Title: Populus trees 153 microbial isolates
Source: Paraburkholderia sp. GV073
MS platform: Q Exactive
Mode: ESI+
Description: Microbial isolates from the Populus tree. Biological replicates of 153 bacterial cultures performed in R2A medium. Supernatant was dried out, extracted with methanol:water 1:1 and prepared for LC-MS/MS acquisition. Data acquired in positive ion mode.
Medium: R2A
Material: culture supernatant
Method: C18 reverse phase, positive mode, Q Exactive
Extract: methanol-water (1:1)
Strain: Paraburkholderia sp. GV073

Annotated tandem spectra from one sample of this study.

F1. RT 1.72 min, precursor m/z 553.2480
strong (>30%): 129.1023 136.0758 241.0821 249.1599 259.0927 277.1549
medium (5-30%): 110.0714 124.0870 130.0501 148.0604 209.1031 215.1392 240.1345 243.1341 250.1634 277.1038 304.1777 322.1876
C25H37N4O10+; most likely C25H36N4O10 as [M+H]+. No structure assigned. Confidence 0.98.

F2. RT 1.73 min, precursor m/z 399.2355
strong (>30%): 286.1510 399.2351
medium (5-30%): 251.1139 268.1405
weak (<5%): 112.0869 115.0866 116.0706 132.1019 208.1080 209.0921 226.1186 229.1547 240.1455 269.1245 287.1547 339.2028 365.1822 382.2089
C17H31N6O5+; most likely C17H30N6O5 as [M+H]+. No structure assigned. Confidence 0.97.

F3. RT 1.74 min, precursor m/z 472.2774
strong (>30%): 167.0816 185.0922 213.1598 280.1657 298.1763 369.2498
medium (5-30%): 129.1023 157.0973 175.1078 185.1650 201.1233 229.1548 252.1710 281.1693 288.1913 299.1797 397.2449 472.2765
C21H38N5O7+; most likely C21H37N5O7 as [M+H]+. No structure assigned. Confidence 0.97.

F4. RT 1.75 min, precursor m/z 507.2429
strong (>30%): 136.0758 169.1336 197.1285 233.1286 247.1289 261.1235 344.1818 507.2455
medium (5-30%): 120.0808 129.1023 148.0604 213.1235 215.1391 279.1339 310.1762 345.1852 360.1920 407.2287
C24H35N4O8+; most likely C24H34N4O8 as [M+H]+. No structure assigned. Confidence 1.00.
Structure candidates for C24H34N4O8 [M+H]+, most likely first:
  CC(C)C(NC(=O)C1CCCN1C(=O)C(N)Cc1ccc(O)cc1)C(=O)NC(CCC(=O)O)C(=O)O (in silico), p=0.16
  other, p=0.84

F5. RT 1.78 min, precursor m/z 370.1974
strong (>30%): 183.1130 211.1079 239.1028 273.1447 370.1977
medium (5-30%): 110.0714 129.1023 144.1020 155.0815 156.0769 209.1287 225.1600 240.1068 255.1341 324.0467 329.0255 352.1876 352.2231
C17H28N3O6+; most likely C17H27N3O6 as [M+H]+. No structure assigned. Confidence 0.84.

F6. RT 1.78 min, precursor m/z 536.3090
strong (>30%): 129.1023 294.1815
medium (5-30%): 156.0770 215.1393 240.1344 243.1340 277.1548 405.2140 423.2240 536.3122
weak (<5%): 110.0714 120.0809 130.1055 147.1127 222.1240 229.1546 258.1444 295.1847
C26H42N5O7+; most likely C26H41N5O7 as [M+H]+. No structure assigned. Confidence 0.99.

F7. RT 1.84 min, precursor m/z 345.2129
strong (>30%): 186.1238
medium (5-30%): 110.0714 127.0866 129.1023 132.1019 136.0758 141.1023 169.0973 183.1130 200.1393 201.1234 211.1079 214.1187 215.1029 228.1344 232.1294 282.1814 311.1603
C15H29N4O5+; most likely C15H28N4O5 as [M+H]+. No structure assigned. Confidence 0.99.

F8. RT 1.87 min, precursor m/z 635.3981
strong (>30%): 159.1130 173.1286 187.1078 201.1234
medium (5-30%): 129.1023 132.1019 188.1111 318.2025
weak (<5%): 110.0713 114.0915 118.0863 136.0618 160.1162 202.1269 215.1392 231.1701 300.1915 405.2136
Composition C28H55N6O10+; not identified further. Confidence 0.98.

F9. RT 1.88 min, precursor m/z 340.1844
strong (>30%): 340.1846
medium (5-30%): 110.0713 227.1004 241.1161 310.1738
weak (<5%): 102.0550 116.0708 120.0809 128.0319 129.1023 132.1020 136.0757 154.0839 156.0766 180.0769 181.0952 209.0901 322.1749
C14H27N3NaO5+; most likely C14H27N3O5 as [M+Na]+. No structure assigned. Confidence 0.98.

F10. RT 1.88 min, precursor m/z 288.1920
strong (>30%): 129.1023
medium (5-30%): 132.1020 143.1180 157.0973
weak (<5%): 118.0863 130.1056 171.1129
C13H26N3O4+; most likely C13H25N3O4 as [M+H]+. No structure assigned. Confidence 0.96.
Structure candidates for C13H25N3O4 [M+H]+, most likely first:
  Gly-Val-Leu, CC(C)CC(NC(=O)C(NC(=O)CN)C(C)C)C(=O)O, p=0.32
  Gly-Val-Ile, CCC(C)C(NC(=O)C(NC(=O)CN)C(C)C)C(=O)O, p=0.07
  other, p=0.61

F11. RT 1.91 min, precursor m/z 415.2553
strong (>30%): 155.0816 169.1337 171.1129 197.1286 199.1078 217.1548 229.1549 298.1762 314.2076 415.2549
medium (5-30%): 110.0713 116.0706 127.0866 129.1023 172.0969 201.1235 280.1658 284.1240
C19H35N4O6+; most likely C19H34N4O6 as [M+H]+. No structure assigned. Likely class: Polypeptides. Confidence 0.97.

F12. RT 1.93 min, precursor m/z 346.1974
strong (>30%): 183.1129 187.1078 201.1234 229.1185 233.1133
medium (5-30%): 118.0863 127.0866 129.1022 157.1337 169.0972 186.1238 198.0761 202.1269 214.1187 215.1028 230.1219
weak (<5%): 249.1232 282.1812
C15H28N3O6+; most likely C15H27N3O6 as [M+H]+. No structure assigned. Confidence 1.00.

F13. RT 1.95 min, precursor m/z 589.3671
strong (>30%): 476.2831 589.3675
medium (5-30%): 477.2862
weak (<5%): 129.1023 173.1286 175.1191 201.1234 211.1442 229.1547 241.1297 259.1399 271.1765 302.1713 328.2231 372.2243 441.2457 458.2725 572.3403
C25H49N8O8+; most likely C25H48N8O8 as [M+H]+. No structure assigned. Confidence 0.97.

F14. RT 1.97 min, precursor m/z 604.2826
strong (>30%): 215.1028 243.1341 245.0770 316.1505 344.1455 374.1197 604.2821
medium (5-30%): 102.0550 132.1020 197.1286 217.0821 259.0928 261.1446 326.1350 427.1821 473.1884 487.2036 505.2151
C25H42N5O12+; most likely C25H41N5O12 as [M+H]+. No structure assigned. Confidence 1.00.

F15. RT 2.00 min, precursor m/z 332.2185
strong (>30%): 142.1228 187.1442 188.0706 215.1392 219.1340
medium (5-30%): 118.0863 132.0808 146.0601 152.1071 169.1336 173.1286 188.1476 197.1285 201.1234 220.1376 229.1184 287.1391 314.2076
C15H30N3O5+; most likely C15H29N3O5 as [M+H]+. No structure assigned. Confidence 0.99.
Structure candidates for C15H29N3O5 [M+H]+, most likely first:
  Leu-Thr-Val, CC(C)CC(N)C(=O)NC(C(=O)NC(C(=O)O)C(C)C)C(C)O, p=0.18
  Ile-Thr-Val, CCC(C)C(N)C(=O)NC(C(=O)NC(C(=O)O)C(C)C)C(C)O, p=0.09
  other, p=0.73

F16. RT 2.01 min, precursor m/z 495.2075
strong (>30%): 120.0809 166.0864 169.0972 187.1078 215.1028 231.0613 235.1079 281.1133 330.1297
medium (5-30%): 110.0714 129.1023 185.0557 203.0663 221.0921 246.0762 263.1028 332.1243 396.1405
C22H31N4O9+; most likely C22H30N4O9 as [M+H]+. No structure assigned. Confidence 1.00.
Structure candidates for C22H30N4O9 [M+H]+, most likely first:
  CC(C)C(N)C(=O)NC(CC(=O)O)C(=O)NC(CC(=O)O)C(=O)NC(Cc1ccccc1)C(=O)O (in silico), p=0.16
  other, p=0.84

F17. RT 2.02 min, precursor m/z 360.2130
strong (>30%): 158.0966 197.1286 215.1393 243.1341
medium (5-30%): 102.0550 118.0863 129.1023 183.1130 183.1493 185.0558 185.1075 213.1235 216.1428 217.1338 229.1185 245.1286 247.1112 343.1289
C16H30N3O6+; most likely C16H29N3O6 as [M+H]+. No structure assigned. Confidence 1.00.

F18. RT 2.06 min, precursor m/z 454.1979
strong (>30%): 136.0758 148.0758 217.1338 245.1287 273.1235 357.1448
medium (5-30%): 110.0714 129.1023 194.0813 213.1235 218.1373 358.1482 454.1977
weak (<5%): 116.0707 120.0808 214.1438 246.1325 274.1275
C24H28N3O6+; most likely C24H27N3O6 as [M+H]+. No structure assigned. Confidence 0.97.

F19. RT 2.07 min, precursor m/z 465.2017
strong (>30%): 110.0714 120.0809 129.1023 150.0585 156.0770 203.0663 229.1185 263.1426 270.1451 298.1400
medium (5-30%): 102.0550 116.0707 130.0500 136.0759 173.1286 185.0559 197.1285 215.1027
C18H33N4O8S+; most likely C18H32N4O8S as [M+H]+. No structure assigned. Confidence 0.98.

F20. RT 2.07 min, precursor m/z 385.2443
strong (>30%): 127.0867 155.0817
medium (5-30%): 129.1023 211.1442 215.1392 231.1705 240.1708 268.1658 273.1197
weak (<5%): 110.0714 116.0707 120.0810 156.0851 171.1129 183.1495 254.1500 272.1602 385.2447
C18H33N4O5+; most likely C18H32N4O5 as [M+H]+. No structure assigned. Likely class: Polypeptides. Confidence 1.00.

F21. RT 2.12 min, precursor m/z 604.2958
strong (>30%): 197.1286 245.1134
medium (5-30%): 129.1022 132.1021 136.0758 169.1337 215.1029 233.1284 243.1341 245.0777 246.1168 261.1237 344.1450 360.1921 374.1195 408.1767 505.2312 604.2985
C29H42N5O9+; most likely C29H41N5O9 as [M+H]+. No structure assigned. Confidence 0.97.
Structure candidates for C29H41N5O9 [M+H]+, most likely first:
  CC(C)C(N)C(=O)N1CCCC1C(=O)NC(Cc1ccc(O)cc1)C(=O)N1CCCC1C(=O)NC(CCC(=O)O)C(=O)O (in silico), p=0.22
  other, p=0.78

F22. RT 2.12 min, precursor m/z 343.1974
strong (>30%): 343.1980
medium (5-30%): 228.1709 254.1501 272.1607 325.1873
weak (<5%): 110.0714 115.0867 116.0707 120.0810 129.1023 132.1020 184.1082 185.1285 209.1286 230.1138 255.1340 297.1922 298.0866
Ion formula probably C15H27N4O5+. Confidence 0.81.

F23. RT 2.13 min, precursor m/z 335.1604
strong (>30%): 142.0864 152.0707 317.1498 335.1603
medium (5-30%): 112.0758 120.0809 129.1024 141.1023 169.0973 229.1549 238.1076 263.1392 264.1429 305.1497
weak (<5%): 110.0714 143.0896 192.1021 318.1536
C17H23N2O5+; most likely C17H22N2O5 as [M+H]+. No structure assigned. Confidence 0.98.

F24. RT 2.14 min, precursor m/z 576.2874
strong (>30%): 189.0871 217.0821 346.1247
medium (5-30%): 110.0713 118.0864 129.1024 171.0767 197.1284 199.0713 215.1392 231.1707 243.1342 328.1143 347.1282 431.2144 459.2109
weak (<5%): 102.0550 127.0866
C24H42N5O11+; most likely C24H41N5O11 as [M+H]+. No structure assigned. Confidence 0.99.

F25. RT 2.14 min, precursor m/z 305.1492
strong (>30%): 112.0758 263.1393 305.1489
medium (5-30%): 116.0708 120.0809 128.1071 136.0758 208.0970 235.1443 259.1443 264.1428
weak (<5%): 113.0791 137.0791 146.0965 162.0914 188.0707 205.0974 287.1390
C16H21N2O4+; most likely C16H20N2O4 as [M+H]+. No structure assigned. Likely class: Carboxylic acids and derivatives. Confidence 0.91.
Structure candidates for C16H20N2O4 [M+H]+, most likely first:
  CC(=O)N1CCCC1C(=O)NC(Cc1ccccc1)C(=O)O, p=0.22
  CC(=O)NC(Cc1ccccc1)C(=O)N1CCCC1C(=O)O, p=0.04
  other, p=0.74

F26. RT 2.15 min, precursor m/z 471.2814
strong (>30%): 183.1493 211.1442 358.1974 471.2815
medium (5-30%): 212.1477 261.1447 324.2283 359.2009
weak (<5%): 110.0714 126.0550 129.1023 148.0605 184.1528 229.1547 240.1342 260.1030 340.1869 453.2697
C22H39N4O7+; most likely C22H38N4O7 as [M+H]+. No structure assigned. Confidence 1.00.

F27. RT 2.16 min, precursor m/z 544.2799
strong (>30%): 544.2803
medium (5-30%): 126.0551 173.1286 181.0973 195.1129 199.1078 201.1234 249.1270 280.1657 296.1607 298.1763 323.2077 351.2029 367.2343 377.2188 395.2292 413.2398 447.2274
C24H42N5O7S+; most likely C24H41N5O7S as [M+H]+. No structure assigned. Confidence 1.00.
Structure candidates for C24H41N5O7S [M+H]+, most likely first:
  CSCCC(NC(=O)C(NC(=O)C(NC(=O)C1CCCN1C(=O)C1CCCN1)C(C)O)C(C)C)C(=O)O (in silico), p=0.17
  other, p=0.83

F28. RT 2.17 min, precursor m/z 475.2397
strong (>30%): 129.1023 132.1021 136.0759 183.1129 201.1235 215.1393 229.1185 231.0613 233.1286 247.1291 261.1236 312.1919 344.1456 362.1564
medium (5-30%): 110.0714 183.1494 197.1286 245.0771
C20H35N4O9+; most likely C20H34N4O9 as [M+H]+. No structure assigned. Confidence 0.97.

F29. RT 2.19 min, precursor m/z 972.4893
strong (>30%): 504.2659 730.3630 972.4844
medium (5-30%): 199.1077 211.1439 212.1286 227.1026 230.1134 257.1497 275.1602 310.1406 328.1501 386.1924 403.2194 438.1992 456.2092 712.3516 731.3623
Unknown.
